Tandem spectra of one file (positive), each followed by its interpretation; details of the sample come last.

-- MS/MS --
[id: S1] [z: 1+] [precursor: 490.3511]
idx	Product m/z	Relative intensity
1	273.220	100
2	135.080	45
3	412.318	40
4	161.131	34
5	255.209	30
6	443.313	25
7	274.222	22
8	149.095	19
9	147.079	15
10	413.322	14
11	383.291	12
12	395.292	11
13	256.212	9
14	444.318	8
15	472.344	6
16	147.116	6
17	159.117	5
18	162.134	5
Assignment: C29H48NO5+; most likely C29H47NO5 as [M+H]+. No structure assigned. (p = 0.95). Observed at 5.9 min.
Fragment ions: 135.080 = C9H11O+ | 147.079 = C10H11O+ | 147.116 = C11H15+ | 149.095 = C10H13O+ | 159.117 = C12H15+ | 161.131 = C12H17+ | 255.209 = C19H27+ | 273.220 = C19H29O+ | 383.291 = C26H39O2+ | 395.292 = C27H39O2+ | 412.318 = C27H42NO2+ | 443.313 = C28H43O4+
Ranked candidates for C29H47NO5 [M+H]+: 0.10 CC(=O)OC1CC(CO)CNC12OC1CC3C4CCC5CC(O)CCC5(C)C4CCC3(C)C1C2C (in silico) | 0.90 none of these

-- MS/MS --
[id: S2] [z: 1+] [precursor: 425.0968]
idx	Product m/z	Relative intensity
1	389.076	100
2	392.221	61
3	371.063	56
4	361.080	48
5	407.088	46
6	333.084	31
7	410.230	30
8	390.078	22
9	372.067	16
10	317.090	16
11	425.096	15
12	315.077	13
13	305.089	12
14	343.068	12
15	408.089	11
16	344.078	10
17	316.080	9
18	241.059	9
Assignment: C21H17N2O8+; most likely C21H16N2O8 as [M+H]+. No structure assigned. (p = 0.91). Observed at 6.0 min.
Fragment ions: 241.059 = C13H9N2O3+ | 305.089 = C18H13N2O3+ | 315.077 = C19H11N2O3+ | 316.080 = C16H14NO6+ | 317.090 = C19H13N2O3+ | 333.084 = C19H13N2O4+ | 343.068 = C20H11N2O4+ | 361.080 = C20H13N2O5+ | 371.063 = C21H11N2O5+ | 389.076 = C21H13N2O6+ | 407.088 = C21H15N2O7+ | 425.096 = C21H17N2O8+ (precursor)

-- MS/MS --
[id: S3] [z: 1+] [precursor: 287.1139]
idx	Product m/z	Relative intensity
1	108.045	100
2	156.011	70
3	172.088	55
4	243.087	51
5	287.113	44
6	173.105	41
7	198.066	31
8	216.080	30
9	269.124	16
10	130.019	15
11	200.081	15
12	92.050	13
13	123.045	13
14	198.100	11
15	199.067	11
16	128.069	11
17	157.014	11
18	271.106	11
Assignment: Composition C14H15N4O3+; not identified further. Class: Pteridines and derivatives. (p = 0.93). Observed at 3.6 min.
Fragment ions: 92.050 = C6H6N+ | 108.045 = C6H6NO+ | 123.045 = C7H7O2+ | 128.069 = C6H10NO2+ | 173.105 = C11H13N2+ | 198.066 = C11H8N3O+ | 198.100 = C12H12N3+ | 200.081 = C11H10N3O+ | 243.087 = C12H11N4O2+ | 287.113 = C14H15N4O3+ (precursor)

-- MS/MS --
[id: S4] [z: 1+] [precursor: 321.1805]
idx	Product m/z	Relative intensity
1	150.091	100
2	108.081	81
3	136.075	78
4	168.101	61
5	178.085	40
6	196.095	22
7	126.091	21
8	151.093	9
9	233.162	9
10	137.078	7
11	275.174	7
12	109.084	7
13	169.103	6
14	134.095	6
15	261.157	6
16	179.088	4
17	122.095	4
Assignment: C17H25N2O4+; most likely C17H24N2O4 as [M+H]+. No structure assigned. (p = 0.90). Observed at 5.1 min.
Fragment ions: 108.081 = C7H10N+ | 122.095 = C8H12N+ | 126.091 = C7H12NO+ | 134.095 = C9H12N+ | 136.075 = C8H10NO+ | 150.091 = C9H12NO+ | 168.101 = C9H14NO2+ | 178.085 = C10H12NO2+ | 196.095 = C10H14NO3+ | 233.162 = C14H21N2O+ | 261.157 = C15H21N2O2+ | 275.174 = C16H23N2O2+

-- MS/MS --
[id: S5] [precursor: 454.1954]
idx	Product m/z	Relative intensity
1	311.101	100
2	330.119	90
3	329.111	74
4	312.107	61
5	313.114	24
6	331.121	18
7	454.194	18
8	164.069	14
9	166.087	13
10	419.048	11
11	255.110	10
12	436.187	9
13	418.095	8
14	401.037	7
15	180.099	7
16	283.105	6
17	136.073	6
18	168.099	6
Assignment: Unassigned. Observed at 4.7 min.

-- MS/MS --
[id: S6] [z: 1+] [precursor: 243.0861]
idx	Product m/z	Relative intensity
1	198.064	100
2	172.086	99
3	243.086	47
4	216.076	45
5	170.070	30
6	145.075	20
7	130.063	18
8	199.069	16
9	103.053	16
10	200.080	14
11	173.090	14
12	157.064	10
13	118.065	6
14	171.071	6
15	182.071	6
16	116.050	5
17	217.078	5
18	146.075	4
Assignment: Level 2: lumichrome | C12H10N4O2 | [M+H]+ | Cc1cc2nc3[nH]c(=O)[nH]c(=O)c3nc2cc1C. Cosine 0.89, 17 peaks. Observed at 4.3 min.
Fragment ions: 103.053 = C8H7+ | 118.065 = C8H8N+ | 130.063 = C9H8N+ | 145.075 = C9H9N2+ | 170.070 = C10H8N3+ | 172.086 = C10H10N3+ | 182.071 = C11H8N3+ | 198.064 = C11H8N3O+ | 200.080 = C11H10N3O+ | 216.076 = C11H10N3O2+ | 243.086 = C12H11N4O2+ (precursor)

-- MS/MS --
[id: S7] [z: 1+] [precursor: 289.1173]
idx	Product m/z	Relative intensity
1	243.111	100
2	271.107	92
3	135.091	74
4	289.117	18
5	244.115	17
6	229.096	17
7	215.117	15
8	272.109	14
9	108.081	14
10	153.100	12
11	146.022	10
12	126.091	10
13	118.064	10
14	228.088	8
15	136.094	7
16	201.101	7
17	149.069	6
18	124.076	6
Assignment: C15H17N2O4+; most likely C15H16N2O4 as [M+H]+. No structure assigned. (p = 0.97). Observed at 5.7 min.
Fragment ions: 108.081 = C7H10N+ | 118.064 = C8H8N+ | 124.076 = C7H10NO+ | 126.091 = C7H12NO+ | 135.091 = C8H11N2+ | 153.100 = C8H13N2O+ | 201.101 = C12H13N2O+ | 215.117 = C13H15N2O+ | 229.096 = C13H13N2O2+ | 243.111 = C14H15N2O2+ | 271.107 = C15H15N2O3+ | 289.117 = C15H17N2O4+ (precursor)

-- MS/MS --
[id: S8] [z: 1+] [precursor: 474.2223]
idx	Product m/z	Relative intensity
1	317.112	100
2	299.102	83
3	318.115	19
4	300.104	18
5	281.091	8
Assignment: Composition C24H32N3O7+; not identified further. (p = 0.96). Observed at 4.2 min.
Fragment ions: 281.091 = C16H13N2O3+ | 299.102 = C16H15N2O4+ | 317.112 = C16H17N2O5+

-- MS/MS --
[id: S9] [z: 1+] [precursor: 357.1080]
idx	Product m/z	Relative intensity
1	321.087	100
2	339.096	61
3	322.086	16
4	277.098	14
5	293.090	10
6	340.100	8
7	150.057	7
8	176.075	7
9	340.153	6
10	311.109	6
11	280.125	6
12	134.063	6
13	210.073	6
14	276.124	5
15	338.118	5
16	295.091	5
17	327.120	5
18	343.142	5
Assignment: C18H17N2O6+; most likely C18H16N2O6 as [M+H]+. No structure assigned. (p = 0.90). Observed at 3.3 min.
Fragment ions: 210.073 = C10H12NO4+ | 277.098 = C17H13N2O2+ | 293.090 = C17H13N2O3+ | 321.087 = C18H13N2O4+ | 339.096 = C18H15N2O5+
Ranked candidates for C18H16N2O6 [M+H]+: 0.06 minocromil, CCCc1c2nc(C(=O)O)cc(NC)c2cc2c(=O)cc(C(=O)O)oc12 | 0.03 CC1(C)C=Cc2cc(-c3c(C(=O)O)c(N)[nH]c(=O)c3C(=O)O)ccc2O1 | 0.03 CCCCc1cc2c(=O)cc(C(=O)O)[nH]c2c2c(=O)cc(C(=O)O)[nH]c12 | 0.88 none of these

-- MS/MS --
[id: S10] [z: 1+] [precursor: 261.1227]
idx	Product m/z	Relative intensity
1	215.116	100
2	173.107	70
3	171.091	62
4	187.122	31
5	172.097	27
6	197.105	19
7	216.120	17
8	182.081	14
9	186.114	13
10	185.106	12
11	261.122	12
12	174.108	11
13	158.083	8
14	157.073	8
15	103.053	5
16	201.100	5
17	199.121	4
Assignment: C14H17N2O3+; most likely C14H16N2O3 as [M+H]+. No structure assigned. (p = 0.97). Observed at 4.8 min.
Fragment ions: 103.053 = C8H7+ | 171.091 = C11H11N2+ | 173.107 = C11H13N2+ | 182.081 = C9H12NO3+ | 185.106 = C12H13N2+ | 187.122 = C12H15N2+ | 197.105 = C13H13N2+ | 199.121 = C13H15N2+ | 201.100 = C12H13N2O+ | 215.116 = C13H15N2O+ | 261.122 = C14H17N2O3+ (precursor)
Ranked candidates for C14H16N2O3 [M+H]+: 0.13 Cc1cc2nc(C3CCC(C(=O)O)O3)[nH]c2cc1C | 0.04 Cc1cc(C)c2nc(C3CCC(C(=O)O)O3)[nH]c2c1 | 0.83 none of these

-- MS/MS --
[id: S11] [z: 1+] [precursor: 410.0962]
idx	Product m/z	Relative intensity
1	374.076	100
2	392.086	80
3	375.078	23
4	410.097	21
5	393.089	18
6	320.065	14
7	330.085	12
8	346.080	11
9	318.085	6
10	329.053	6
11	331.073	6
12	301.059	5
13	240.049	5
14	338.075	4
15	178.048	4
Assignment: C20H16N3O7+; most likely C20H15N3O7 as [M+H]+. No structure assigned. (p = 0.97). Observed at 4.3 min.
Fragment ions: 178.048 = C9H8NO3+ | 240.049 = C10H10NO6+ | 318.085 = C18H12N3O3+ | 320.065 = C17H10N3O4+ | 330.085 = C19H12N3O3+ | 338.075 = C17H12N3O5+ | 346.080 = C19H12N3O4+ | 374.076 = C20H12N3O5+ | 392.086 = C20H14N3O6+ | 410.097 = C20H16N3O7+ (precursor)

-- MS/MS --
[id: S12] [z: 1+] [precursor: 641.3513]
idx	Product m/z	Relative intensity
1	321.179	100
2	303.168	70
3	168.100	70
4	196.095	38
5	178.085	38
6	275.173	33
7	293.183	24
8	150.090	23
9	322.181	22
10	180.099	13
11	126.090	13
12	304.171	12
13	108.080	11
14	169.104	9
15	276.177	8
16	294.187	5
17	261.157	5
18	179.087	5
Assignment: Composition C34H49N4O8+; not identified further. Another ion of the same compound would help confirm this. (p = 0.92). Observed at 5.1 min.
Fragment ions: 108.080 = C7H10N+ | 126.090 = C7H12NO+ | 150.090 = C9H12NO+ | 168.100 = C9H14NO2+ | 178.085 = C10H12NO2+ | 196.095 = C10H14NO3+ | 261.157 = C15H21N2O2+ | 275.173 = C16H23N2O2+ | 293.183 = C16H25N2O3+ | 303.168 = C17H23N2O3+ | 321.179 = C17H25N2O4+

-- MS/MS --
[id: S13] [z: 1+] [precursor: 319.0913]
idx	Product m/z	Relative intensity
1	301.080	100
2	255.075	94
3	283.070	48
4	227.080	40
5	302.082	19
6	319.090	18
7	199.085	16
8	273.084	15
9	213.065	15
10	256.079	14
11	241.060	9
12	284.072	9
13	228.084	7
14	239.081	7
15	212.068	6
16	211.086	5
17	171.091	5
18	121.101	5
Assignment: C15H15N2O6+; most likely C15H14N2O6 as [M+H]+. No structure assigned. (p = 0.96). Observed at 4.2 min.
Fragment ions: 171.091 = C11H11N2+ | 199.085 = C12H11N2O+ | 211.086 = C13H11N2O+ | 212.068 = C13H10NO2+ | 213.065 = C12H9N2O2+ | 227.080 = C13H11N2O2+ | 239.081 = C14H11N2O2+ | 241.060 = C13H9N2O3+ | 255.075 = C14H11N2O3+ | 273.084 = C14H13N2O4+ | 283.070 = C15H11N2O4+ | 301.080 = C15H13N2O5+ | 319.090 = C15H15N2O6+ (precursor)

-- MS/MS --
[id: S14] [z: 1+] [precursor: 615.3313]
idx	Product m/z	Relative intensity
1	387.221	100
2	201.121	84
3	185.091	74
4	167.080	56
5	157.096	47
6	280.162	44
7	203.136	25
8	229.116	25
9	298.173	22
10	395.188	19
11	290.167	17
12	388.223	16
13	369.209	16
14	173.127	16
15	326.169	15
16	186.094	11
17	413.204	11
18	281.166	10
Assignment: C27H47N6O10+; most likely C27H46N6O10 as [M+H]+. No structure assigned. (p = 0.98). Observed at 4.0 min.
Fragment ions: 157.096 = C7H13N2O2+ | 167.080 = C8H11N2O2+ | 173.127 = C8H17N2O2+ | 185.091 = C8H13N2O3+ | 201.121 = C9H17N2O3+ | 229.116 = C10H17N2O4+ | 290.167 = C12H24N3O5+ | 326.169 = C15H24N3O5+ | 413.204 = C18H29N4O7+

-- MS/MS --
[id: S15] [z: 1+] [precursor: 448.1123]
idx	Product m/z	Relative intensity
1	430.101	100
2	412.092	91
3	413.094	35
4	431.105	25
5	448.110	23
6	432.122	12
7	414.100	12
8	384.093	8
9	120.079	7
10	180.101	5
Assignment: Formula only (level 4): C16H14FN9O6, [M+H]+. Observed at 4.9 min.
Fragment ions: 384.093 = C15H11FN9O3+ | 412.092 = C16H11FN9O4+ | 430.101 = C16H13FN9O5+ | 448.110 = C16H15FN9O6+ (precursor)

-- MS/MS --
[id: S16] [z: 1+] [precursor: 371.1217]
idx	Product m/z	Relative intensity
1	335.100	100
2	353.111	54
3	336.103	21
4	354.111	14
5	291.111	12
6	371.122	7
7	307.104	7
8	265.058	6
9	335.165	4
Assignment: Composition C19H19N2O6+; not identified further. (p = 0.95). Observed at 3.8 min.
Fragment ions: 265.058 = C15H9N2O3+ | 291.111 = C18H15N2O2+ | 307.104 = C18H15N2O3+ | 335.100 = C19H15N2O4+ | 353.111 = C19H17N2O5+ | 371.122 = C19H19N2O6+ (precursor)

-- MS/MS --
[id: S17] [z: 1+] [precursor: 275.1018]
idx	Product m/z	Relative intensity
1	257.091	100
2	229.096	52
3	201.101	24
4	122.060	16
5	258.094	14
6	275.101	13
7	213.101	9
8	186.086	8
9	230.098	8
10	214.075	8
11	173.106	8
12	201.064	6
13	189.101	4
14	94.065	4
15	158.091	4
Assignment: C14H15N2O4+; most likely C14H14N2O4 as [M+H]+. No structure assigned. (p = 0.95). Observed at 5.4 min.
Fragment ions: 94.065 = C6H8N+ | 122.060 = C7H8NO+ | 173.106 = C11H13N2+ | 189.101 = C11H13N2O+ | 201.064 = C11H9N2O2+ | 201.101 = C12H13N2O+ | 213.101 = C13H13N2O+ | 229.096 = C13H13N2O2+ | 257.091 = C14H13N2O3+ | 275.101 = C14H15N2O4+ (precursor)

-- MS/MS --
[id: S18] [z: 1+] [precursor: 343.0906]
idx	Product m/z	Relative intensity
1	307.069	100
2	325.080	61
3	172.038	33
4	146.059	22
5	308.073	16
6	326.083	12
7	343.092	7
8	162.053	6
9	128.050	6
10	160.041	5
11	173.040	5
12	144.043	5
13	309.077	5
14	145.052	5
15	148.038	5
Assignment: C17H15N2O6+; most likely C17H14N2O6 as [M+H]+. No structure assigned. (p = 0.92). Observed at 4.2 min.
Fragment ions: 128.050 = C9H6N+ | 144.043 = C9H6NO+ | 146.059 = C9H8NO+ | 148.038 = C8H6NO2+ | 162.053 = C9H8NO2+ | 172.038 = C10H6NO2+ | 307.069 = C17H11N2O4+ | 325.080 = C17H13N2O5+ | 343.092 = C17H15N2O6+ (precursor)

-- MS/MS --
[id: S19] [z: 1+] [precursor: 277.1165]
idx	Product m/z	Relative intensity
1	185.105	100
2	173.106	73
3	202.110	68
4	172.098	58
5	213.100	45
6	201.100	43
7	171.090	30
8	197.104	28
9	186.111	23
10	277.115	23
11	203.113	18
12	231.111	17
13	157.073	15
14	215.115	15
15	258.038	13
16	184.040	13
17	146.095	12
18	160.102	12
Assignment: C14H17N2O4+; most likely C14H16N2O4 as [M+H]+. No structure assigned. (p = 0.83). Observed at 4.2 min.
Fragment ions: 146.095 = C10H12N+ | 171.090 = C11H11N2+ | 173.106 = C11H13N2+ | 184.040 = C11H6NO2+ | 185.105 = C12H13N2+ | 201.100 = C12H13N2O+ | 213.100 = C13H13N2O+ | 231.111 = C13H15N2O2+ | 277.115 = C14H17N2O4+ (precursor)
Ranked candidates for C14H16N2O4 [M+H]+: 0.08 Cc1cc(C)n(-c2cccc(C(O)C(O)C(=O)O)c2)n1 | 0.05 Cc1nn(-c2ccccc2)c(C)c1C(O)C(O)C(=O)O | 0.04 CC(=O)N1CCc2cccc(NC(=O)CCC(=O)O)c21 | 0.83 none of these

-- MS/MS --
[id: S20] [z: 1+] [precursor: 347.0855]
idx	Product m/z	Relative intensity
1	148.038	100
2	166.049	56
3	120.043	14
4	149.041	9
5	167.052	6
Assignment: C16H15N2O7+; most likely C16H14N2O7 as [M+H]+. No structure assigned. (p = 0.98). Observed at 4.1 min.
Fragment ions: 120.043 = C7H6NO+ | 148.038 = C8H6NO2+ | 166.049 = C8H8NO3+

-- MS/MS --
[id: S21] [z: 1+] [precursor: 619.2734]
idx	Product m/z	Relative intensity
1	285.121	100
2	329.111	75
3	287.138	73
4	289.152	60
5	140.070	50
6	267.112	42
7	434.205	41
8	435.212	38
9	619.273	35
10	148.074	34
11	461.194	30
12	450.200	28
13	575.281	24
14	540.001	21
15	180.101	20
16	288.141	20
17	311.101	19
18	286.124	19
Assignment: C33H39N4O8+; most likely C33H38N4O8 as [M+H]+. No structure assigned. Class: Tetrapyrroles and derivatives. (p = 0.97). Observed at 5.9 min.
Fragment ions: 140.070 = C7H10NO2+ | 148.074 = C9H10NO+ | 180.101 = C10H14NO2+ | 267.112 = C16H15N2O2+ | 285.121 = C16H17N2O3+ | 287.138 = C16H19N2O3+ | 289.152 = C16H21N2O3+ | 311.101 = C17H15N2O4+ | 329.111 = C17H17N2O5+ | 461.194 = C28H29O6+ | 575.281 = C32H39N4O6+ | 619.273 = C33H39N4O8+ (precursor)
Ranked candidates for C33H38N4O8 [M+H]+: 0.15 C=CC1=C(C)C(Cc2[nH]c(C3c4[nH]c(CC5NC(=O)C(C)=C5CCO)c(C)c4C(=O)C3C(=O)O)c(CCC(=O)O)c2C)NC1=O (in silico) | 0.85 none of these

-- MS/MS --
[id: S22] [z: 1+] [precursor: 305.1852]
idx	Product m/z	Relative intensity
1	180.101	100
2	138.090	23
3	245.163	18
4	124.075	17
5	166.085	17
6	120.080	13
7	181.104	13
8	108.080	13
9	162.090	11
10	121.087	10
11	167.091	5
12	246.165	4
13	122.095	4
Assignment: Composition C17H25N2O3+; not identified further. (p = 0.98). Observed at 4.6 min.
Fragment ions: 108.080 = C7H10N+ | 120.080 = C8H10N+ | 122.095 = C8H12N+ | 124.075 = C7H10NO+ | 138.090 = C8H12NO+ | 162.090 = C10H12NO+ | 166.085 = C9H12NO2+ | 180.101 = C10H14NO2+ | 245.163 = C15H21N2O+

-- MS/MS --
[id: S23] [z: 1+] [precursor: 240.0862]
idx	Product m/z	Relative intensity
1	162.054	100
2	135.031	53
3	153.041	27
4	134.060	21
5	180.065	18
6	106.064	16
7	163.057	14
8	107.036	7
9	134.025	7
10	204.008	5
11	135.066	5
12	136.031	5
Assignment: C11H14NO5+; most likely C11H13NO5 as [M+H]+. No structure assigned. Class: Carboxylic acids and derivatives. (p = 0.96). Observed at 3.4 min.
Fragment ions: 106.064 = C7H8N+ | 134.060 = C8H8NO+ | 162.054 = C9H8NO2+ | 180.065 = C9H10NO3+

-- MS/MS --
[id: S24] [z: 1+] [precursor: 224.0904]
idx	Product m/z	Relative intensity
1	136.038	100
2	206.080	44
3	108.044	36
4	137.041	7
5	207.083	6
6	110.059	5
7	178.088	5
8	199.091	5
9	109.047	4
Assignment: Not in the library, but it fragments like N-Acetyl Mesalazine (CC(=O)Nc1ccc(O)c(C(=O)O)c1) offset by +28.0313 = +C2H4. Formula C11H13NO4, [M+H]+. The formula is firmer than the structure. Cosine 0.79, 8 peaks. Observed at 4.1 min.
Fragment ions: 108.044 = C6H6NO+ | 136.038 = C7H6NO2+ | 206.080 = C11H12NO3+

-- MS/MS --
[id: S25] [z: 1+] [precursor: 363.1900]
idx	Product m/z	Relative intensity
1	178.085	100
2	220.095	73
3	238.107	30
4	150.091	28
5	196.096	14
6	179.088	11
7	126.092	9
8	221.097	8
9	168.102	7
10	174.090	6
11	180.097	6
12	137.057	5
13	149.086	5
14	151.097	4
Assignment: Composition C19H27N2O5+; not identified further. (p = 0.91). Observed at 5.6 min.
Fragment ions: 126.092 = C7H12NO+ | 150.091 = C9H12NO+ | 168.102 = C9H14NO2+ | 174.090 = C11H12NO+ | 178.085 = C10H12NO2+ | 196.096 = C10H14NO3+ | 220.095 = C12H14NO3+ | 238.107 = C12H16NO4+

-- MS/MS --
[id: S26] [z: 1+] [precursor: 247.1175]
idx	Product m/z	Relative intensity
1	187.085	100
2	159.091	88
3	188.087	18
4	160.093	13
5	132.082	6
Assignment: C12H15N4O2+; most likely C12H14N4O2 as [M+H]+. No structure assigned. (p = 0.97). Observed at 4.0 min.
Fragment ions: 159.091 = C10H11N2+ | 187.085 = C11H11N2O+

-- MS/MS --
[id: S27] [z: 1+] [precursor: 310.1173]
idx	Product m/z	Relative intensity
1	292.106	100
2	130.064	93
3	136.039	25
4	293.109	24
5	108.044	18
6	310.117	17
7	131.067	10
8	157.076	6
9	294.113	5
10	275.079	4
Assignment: C17H16N3O3+; most likely C17H15N3O3 as [M+H]+. No structure assigned. (p = 0.76). Observed at 3.8 min.
Fragment ions: 108.044 = C6H6NO+ | 130.064 = C9H8N+ | 136.039 = C7H6NO2+ | 157.076 = C10H9N2+ | 275.079 = C17H11N2O2+ | 292.106 = C17H14N3O2+ | 310.117 = C17H16N3O3+ (precursor)

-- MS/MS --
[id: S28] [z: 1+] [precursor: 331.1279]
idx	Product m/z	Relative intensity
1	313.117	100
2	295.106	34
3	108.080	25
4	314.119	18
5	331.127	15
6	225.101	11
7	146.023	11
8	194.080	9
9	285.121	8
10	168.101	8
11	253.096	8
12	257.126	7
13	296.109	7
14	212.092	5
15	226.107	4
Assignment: Composition C17H19N2O5+; not identified further. (p = 0.99). Observed at 4.1 min.
Fragment ions: 108.080 = C7H10N+ | 168.101 = C9H14NO2+ | 194.080 = C10H12NO3+ | 212.092 = C10H14NO4+ | 225.101 = C14H13N2O+ | 253.096 = C15H13N2O2+ | 257.126 = C15H17N2O2+ | 285.121 = C16H17N2O3+ | 295.106 = C17H15N2O3+ | 313.117 = C17H17N2O4+ | 331.127 = C17H19N2O5+ (precursor)

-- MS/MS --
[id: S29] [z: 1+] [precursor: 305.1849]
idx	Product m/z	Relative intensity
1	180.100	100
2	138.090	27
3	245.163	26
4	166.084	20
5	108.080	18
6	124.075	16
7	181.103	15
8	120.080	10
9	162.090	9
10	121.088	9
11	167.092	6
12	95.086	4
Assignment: Composition C17H25N2O3+; not identified further. (p = 0.98). Observed at 4.6 min.
Fragment ions: 95.086 = C7H11+ | 108.080 = C7H10N+ | 120.080 = C8H10N+ | 124.075 = C7H10NO+ | 138.090 = C8H12NO+ | 162.090 = C10H12NO+ | 166.084 = C9H12NO2+ | 180.100 = C10H14NO2+ | 245.163 = C15H21N2O+

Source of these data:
Organism or sample type: Homo sapiens
Instrument: maXis
Study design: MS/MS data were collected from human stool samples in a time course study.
This injection: method: maXis instrument, MS/MS; material: stool
Project: Human Stool Study from Human Stool
